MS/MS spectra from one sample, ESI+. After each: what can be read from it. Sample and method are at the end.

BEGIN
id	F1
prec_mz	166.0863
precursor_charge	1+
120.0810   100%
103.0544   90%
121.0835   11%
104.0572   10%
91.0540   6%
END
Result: Best structure, with high confidence: Phenylalanine, NC(Cc1ccccc1)C(=O)O (C9H11NO2, [M+H]+). Retention 33 s.
Structure candidates for C9H11NO2 [M+H]+, most likely first: Phenylalanine, NC(Cc1ccccc1)C(=O)O (0.93); not listed (0.07)
Fragment ions: m/z 91.0540 C7H7+ benzyl/tropylium; m/z 103.0544 C8H7+ (loss of CH5NO2); m/z 120.0810 C8H10N+ phenylalanine immonium

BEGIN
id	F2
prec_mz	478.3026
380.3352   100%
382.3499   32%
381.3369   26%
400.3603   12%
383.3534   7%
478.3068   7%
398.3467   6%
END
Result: Unknown. Retention 353 s.

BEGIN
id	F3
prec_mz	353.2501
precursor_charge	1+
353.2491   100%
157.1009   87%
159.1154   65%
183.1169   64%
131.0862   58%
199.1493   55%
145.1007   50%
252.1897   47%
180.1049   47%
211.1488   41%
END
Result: Ion formula C24H33O2+; adduct and structure open. Retention 360 s.
Fragment ions: m/z 131.0862 C10H11+; m/z 157.1009 C12H13+ (loss of C12H20O2); m/z 183.1169 C14H15+ (loss of C10H18O2); m/z 199.1493 C15H19+ (loss of C9H14O2); m/z 211.1488 C16H19+ (loss of C8H14O2); m/z 252.1897 C19H24+•; m/z 353.2491 precursor

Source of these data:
Organisms in the study include: Homo sapiens, Rattus norvegicus
MS platform: maXis
Preparation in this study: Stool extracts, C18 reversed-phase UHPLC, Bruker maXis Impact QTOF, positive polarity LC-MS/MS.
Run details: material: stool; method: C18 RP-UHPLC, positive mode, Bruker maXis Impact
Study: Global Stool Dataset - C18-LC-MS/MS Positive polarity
